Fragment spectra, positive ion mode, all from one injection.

{"Id": "S1", "Precursor": 424.3433, "Charge": "1+", "Mz": [81.0711, 83.0858, 85.0286, 86.0301, 95.0841, 107.0856, 135.1196, 144.1018, 175.1505, 267.1600, 424.3432], "abundance": [1, 1, 25, 1, 2, 1, 1, 3, 1, 1, 100], "annotation": ["C6H9+", "C6H11+", "C4H5O2+", "", "", "C8H11+", "", "C7H14NO2+", "", "C15H23O4+", "C25H46NO4+ (precursor)"]}
-> Composition C25H46NO4+; not identified further. Class: Fatty Acyls. RT 442 s.

{"Id": "S2", "Precursor": 568.3411, "Charge": "1+", "Mz": [86.0975, 104.1071, 125.0018, 137.0593, 184.0749, 196.9333, 259.9859, 294.0234, 311.9887, 372.8889, 449.1848, 449.2077, 449.2697, 450.7617, 459.6547, 478.2658, 507.2462, 515.8219, 534.2888, 549.2916, 566.3226, 568.3397], "abundance": [9, 44, 13, 5, 100, 5, 5, 7, 5, 5, 6, 7, 6, 6, 5, 5, 18, 6, 5, 5, 47, 79], "annotation": ["C5H12N+", "C5H14NO+", "", "", "C5H15NO4P+", "", "", "", "", "", "", "", "", "", "", "", "", "", "", "", "", "C30H51NO7P+ (precursor)"]}
-> [M+H]+ of LPC 22:6, C30H50NO7P (rule-based lipid annotation). RT 427 s.

{"Id": "S3", "Precursor": 544.3409, "Charge": "1+", "Mz": [86.0964, 104.1074, 105.1099, 124.9999, 184.0743, 185.0782, 526.3295, 542.3268, 544.3413], "abundance": [3, 27, 2, 6, 58, 4, 4, 5, 100], "annotation": ["C5H12N+", "C5H14NO+", "", "C2H6O4P+", "C5H15NO4P+", "", "C28H49NO6P+ (H2O lost)", "", "C28H51NO7P+ (precursor)"]}
-> LPC 20:4, C28H50NO7P, [M+H]+; lysophosphatidylcholine by its class-specific fragments. RT 425 s.

{"Id": "S4", "Precursor": 570.3562, "Charge": "1+", "Mz": [104.1076, 124.9996, 184.0738, 185.0767, 552.3434, 570.3568], "abundance": [30, 11, 100, 5, 6, 85], "annotation": ["C5H14NO+", "C2H6O4P+", "C5H15NO4P+", "", "", "C30H53NO7P+ (precursor)"]}
-> [M+H]+ of LPC 22:5, C30H52NO7P (rule-based lipid annotation). RT 437 s.

{"Id": "S5", "Precursor": 570.3566, "Charge": "1+", "Mz": [86.0976, 184.0732, 313.2787, 568.3448, 570.3549], "abundance": [6, 100, 12, 4, 39], "annotation": ["C5H12N+", "C5H15NO4P+", "C22H35N+•", "", "C30H53NO7P+ (precursor)"]}
-> [M+H]+ of LPC 22:5, C30H52NO7P (rule-based lipid annotation). The chain is known only by its carbons and double bonds. RT 430 s.

{"Id": "S6", "Precursor": 454.2943, "Charge": "1+", "Mz": [127.1534, 145.1203, 166.0648, 210.8560, 219.1000, 253.1216, 261.1168, 279.1767, 282.2848, 292.1391, 313.2149, 313.2743, 314.2777, 315.1785, 315.2749, 391.3164, 397.2340, 398.3305, 424.0990, 437.2971, 452.2872], "abundance": [6, 5, 5, 5, 4, 4, 4, 4, 19, 4, 4, 100, 21, 4, 5, 5, 9, 4, 4, 4, 7], "annotation": ["", "", "", "", "", "C10H22O5P+", "", "", "", "", "C14H34O5P+", "C19H37O3+", "", "", "", "", "", "", "", "", ""]}
-> Fragments are those of a lysophosphatidylethanolamine. Mass fits LPE 16:0, C21H44NO7P, as [M+H]+. RT 425 s.

{"Id": "S7", "Precursor": 333.2434, "Charge": "1+", "Mz": [81.0701, 105.0710, 117.0708, 119.0881, 121.1009, 129.0580, 131.0861, 133.1007, 145.0995, 179.1106, 185.0942, 187.1482, 189.1657, 265.1881, 273.2199, 283.2059, 289.2173, 301.2175, 315.2336, 331.1879, 331.2368, 333.2448], "abundance": [20, 27, 39, 42, 17, 16, 50, 28, 18, 19, 13, 13, 100, 17, 16, 41, 17, 50, 91, 40, 15, 64], "annotation": ["C6H9+", "C8H9+", "C9H9+", "", "C9H13+", "", "C10H11+", "", "", "", "", "C14H19+", "C14H21+", "", "", "C20H27O+ (CH6O2 lost)", "C19H29O2+ (C2H4O lost)", "C20H29O2+ (CH4O lost)", "C21H31O2+ (H2O lost)", "", "", "C21H33O3+ (precursor)"]}
-> Composition C21H33O3+; not identified further. RT 434 s.

{"Id": "S8", "Precursor": 333.2437, "Charge": "1+", "Mz": [99.0813, 105.0717, 107.0872, 117.0701, 119.0867, 129.0569, 133.0991, 143.0871, 161.0956, 171.1250, 185.1357, 189.1650, 241.1981, 257.1923, 265.1830, 283.2065, 284.2076, 301.2139, 315.2343, 316.2392, 331.1857, 333.2449], "abundance": [12, 13, 13, 17, 50, 37, 21, 12, 21, 14, 14, 100, 15, 15, 16, 38, 12, 32, 83, 27, 14, 80], "annotation": ["C6H11O+", "", "", "C9H9+", "C9H11+", "", "", "C11H11+", "", "", "", "C14H21+", "", "C18H25O+ (C3H8O2 lost)", "", "C20H27O+ (CH6O2 lost)", "", "", "C21H31O2+ (H2O lost)", "", "", "C21H33O3+ (precursor)"]}
-> Composition C21H33O3+; not identified further. RT 433 s.

{"Id": "S9", "Precursor": 518.3232, "Charge": "1+", "Mz": [104.1050, 125.0005, 140.0700, 184.0741, 459.2477, 518.3259], "abundance": [8, 6, 5, 100, 9, 22], "annotation": ["", "", "", "", "C21H41NaO7P+ (C3H9N lost)", "C24H50NNaO7P+ (precursor)"]}
-> Composition C24H50NNaO7P+; not identified further. RT 447 s.

{"Id": "S10", "Precursor": 480.3096, "Charge": "1+", "Mz": [104.1085, 125.0037, 173.1544, 184.0735, 216.0596, 308.2976, 339.2906, 340.2940, 341.2950, 419.2576, 462.2951, 463.3049, 477.3202, 478.3177, 480.3093], "abundance": [6, 6, 5, 10, 7, 11, 100, 31, 5, 10, 29, 10, 15, 6, 79], "annotation": ["C5H14NO+", "", "C10H21O2+", "C5H15NO4P+", "", "C20H38NO+", "C21H39O3+", "", "", "C21H40O6P+ (C2H7NO lost)", "", "", "", "", "C23H47NO7P+ (precursor)"]}
-> Composition C23H47NO7P+; not identified further. RT 447 s.

{"Id": "S11", "Precursor": 398.3278, "Charge": "1+", "Mz": [83.0533, 85.0283, 111.1157, 121.1009, 131.0802, 144.1038, 178.1324, 184.0737, 192.0639, 208.1824, 211.1087, 237.2188, 299.1528, 311.8420, 332.2706, 334.9108, 340.2664, 343.1535, 387.6708, 396.2283, 396.3114, 398.3304], "abundance": [1, 22, 1, 2, 1, 4, 1, 1, 2, 1, 1, 2, 1, 2, 2, 2, 2, 1, 2, 2, 1, 100], "annotation": ["", "C4H5O2+", "", "C9H13+", "", "", "", "", "", "", "", "", "", "", "", "", "", "", "", "", "", "C23H44NO4+ (precursor)"]}
-> Composition C23H44NO4+; not identified further. RT 424 s.

{"Id": "S12", "Precursor": 315.2328, "Charge": "1+", "Mz": [93.0692, 121.0650, 129.0704, 130.0758, 131.0859, 133.1016, 143.0847, 156.0941, 157.1015, 158.1071, 171.1171, 185.0971, 187.1449, 199.1109, 213.1646, 231.1349, 241.1941, 242.2032, 255.2161, 283.2066, 313.2798, 315.2333], "abundance": [7, 4, 26, 5, 17, 6, 18, 4, 19, 6, 15, 5, 7, 10, 9, 6, 10, 5, 6, 25, 5, 100], "annotation": ["", "C8H9O+", "C10H9+", "", "C10H11+", "C10H13+", "", "C12H12+•", "C12H13+", "", "C13H15+", "C13H13O+", "", "", "C16H21+", "", "", "C18H26+•", "", "C20H27O+ (CH4O lost)", "", "C21H31O2+ (precursor)"]}
-> Composition C21H31O2+; not identified further. RT 434 s.

{"Id": "S13", "Precursor": 398.3276, "Charge": "1+", "Mz": [81.9641, 85.0292, 86.0362, 111.1182, 121.1015, 144.1049, 171.1226, 175.0968, 213.1169, 219.2098, 258.0526, 270.1532, 331.1631, 338.0103, 339.2578, 341.2434, 351.1793, 355.2154, 361.6672, 380.1531, 396.2238, 398.3280], "abundance": [1, 22, 2, 2, 2, 4, 2, 2, 2, 2, 2, 2, 1, 2, 7, 2, 2, 2, 2, 2, 5, 100], "annotation": ["", "C4H5O2+", "", "C8H15+", "C9H13+", "", "", "C8H15O4+", "", "", "", "", "", "", "", "", "", "", "", "", "", "C23H44NO4+ (precursor)"]}
-> Composition C23H44NO4+; not identified further. RT 425 s.

{"Id": "S14", "Precursor": 546.3564, "Charge": "1+", "Mz": [104.1069, 125.0004, 184.0738, 185.0795, 544.3411, 546.3569], "abundance": [8, 8, 100, 6, 19, 27], "annotation": ["C5H14NO+", "C2H6O4P+", "C5H15NO4P+", "", "", "C28H53NO7P+ (precursor)"]}
-> Level 3: LPC 20:3 | C28H52NO7P | [M+H]+. RT 435 s.

{"Id": "S15", "Precursor": 438.2988, "Charge": "1+", "Mz": [142.0248, 155.0101, 266.2859, 267.2895, 284.2948, 285.2997, 364.2609, 395.2589, 420.2884, 421.2950, 438.3007], "abundance": [3, 6, 55, 10, 21, 6, 4, 4, 6, 2, 100], "annotation": ["", "", "C18H36N+", "", "C18H38NO+", "", "C18H39NO4P+ (C3H6O2 lost)", "C19H40O6P+ (C2H5N lost)", "C21H43NO5P+ (H2O lost)", "", "C21H45NO6P+ (precursor)"]}
-> Ion C21H45NO6P+, likely [M+H]+ of C21H44NO6P; structure open. Class: Glycerophospholipids. RT 448 s.

{"Id": "S16", "Precursor": 518.3224, "Charge": "1+", "Mz": [86.0967, 104.1077, 124.9997, 146.9825, 184.0737, 185.0764, 240.1000, 313.2758, 314.2770, 459.2508, 460.2535, 502.3323, 515.3143, 515.8188, 516.3194, 518.3231], "abundance": [12, 23, 6, 57, 51, 3, 5, 49, 8, 31, 7, 3, 18, 11, 4, 100], "annotation": ["C5H12N+", "C5H14NO+", "", "C2H5NaO4P+", "", "", "", "C19H37O3+", "", "C21H41NaO7P+ (C3H9N lost)", "", "", "", "", "", "C24H50NNaO7P+ (precursor)"]}
-> Composition C24H50NNaO7P+; not identified further. RT 428 s.

{"Id": "S17", "Precursor": 431.3168, "Charge": "1+", "Mz": [97.0657, 119.0841, 121.0618, 121.1003, 123.1165, 133.1029, 147.1147, 159.1175, 177.1285, 177.1691, 185.1352, 215.1438, 229.1595, 269.1918, 367.3013, 373.2334, 377.2852, 395.2946, 396.3032, 413.3060, 414.3134, 431.3165], "abundance": [17, 5, 4, 5, 4, 4, 5, 6, 11, 4, 4, 6, 7, 11, 13, 3, 6, 27, 12, 14, 9, 100], "annotation": ["C6H9O+", "", "", "", "C9H15+", "", "", "C12H15+", "C12H17O+", "", "", "C15H19O+", "C16H21O+", "C19H25O+", "C26H39O+ (CH2O2 + H2O lost)", "", "C27H37O+ (3 H2O lost)", "C27H39O2+ (2 H2O lost)", "C27H40O2+•", "C27H41O3+ (H2O lost)", "C27H42O3+•", "C27H43O4+ (precursor)"]}
-> C27H42O4, [M+H]+: CC(CCCC(C)C1CCC2C3C(O)CC4=CC(=O)CCC4(C)C3CCC12C)C(=O)O or an isomer (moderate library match). RT 432 s.

{"Id": "S18", "Precursor": 570.3561, "Charge": "1+", "Mz": [86.0969, 104.1076, 125.0009, 184.0741, 185.0771, 552.3474, 570.3564], "abundance": [3, 26, 5, 60, 2, 5, 100], "annotation": ["C5H12N+", "C5H14NO+", "C2H6O4P+", "C5H15NO4P+", "", "C30H51NO6P+ (H2O lost)", "C30H53NO7P+ (precursor)"]}
-> lysophosphatidylcholine; LPC 22:5; C30H52NO7P; [M+H]+. RT 436 s.

{"Id": "S19", "Precursor": 424.3431, "Charge": "1+", "Mz": [81.0693, 83.0851, 85.0286, 86.0325, 97.1007, 107.0865, 111.0796, 119.0855, 122.9790, 144.1034, 147.1195, 151.1126, 161.1330, 175.1481, 184.0744, 295.1911, 372.1060, 378.0121, 415.7622, 424.3429], "abundance": [3, 1, 19, 2, 2, 1, 1, 1, 1, 4, 1, 1, 1, 1, 1, 1, 1, 1, 1, 100], "annotation": ["C6H9+", "C6H11+", "C4H5O2+", "", "C7H13+", "C8H11+", "", "C9H11+", "", "C7H14NO2+", "", "C10H15O+", "C12H17+", "C13H19+", "", "C17H27O4+", "", "", "", "C25H46NO4+ (precursor)"]}
-> Composition C25H46NO4+; not identified further. RT 441 s.

{"Id": "S20", "Precursor": 424.3434, "Charge": "1+", "Mz": [81.0672, 85.0295, 95.0491, 109.1001, 111.1171, 123.1107, 139.1532, 144.1007, 161.1302, 167.9958, 179.1409, 313.1966, 326.6666, 329.2441, 334.9964, 341.1801, 348.0636, 353.3140, 360.9298, 365.2814, 422.2998, 424.3437], "abundance": [2, 35, 2, 4, 2, 2, 2, 3, 2, 2, 2, 3, 2, 2, 2, 2, 2, 2, 2, 2, 2, 100], "annotation": ["", "C4H5O2+", "C6H7O+", "", "C8H15+", "", "", "", "", "", "", "", "", "", "", "", "", "", "", "", "", "C25H46NO4+ (precursor)"]}
-> Composition C25H46NO4+; not identified further. Class: Fatty Acyls. RT 444 s.

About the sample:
Organism or sample type: Homo sapiens
Mass spectrometer: maXis 4G
Study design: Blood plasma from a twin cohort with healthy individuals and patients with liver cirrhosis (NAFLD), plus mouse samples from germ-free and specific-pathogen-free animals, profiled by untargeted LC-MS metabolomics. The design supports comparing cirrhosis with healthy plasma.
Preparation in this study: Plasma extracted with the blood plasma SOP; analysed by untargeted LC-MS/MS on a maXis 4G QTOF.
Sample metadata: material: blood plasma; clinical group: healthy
Dataset: Nobel twin study blood plasma
Accession: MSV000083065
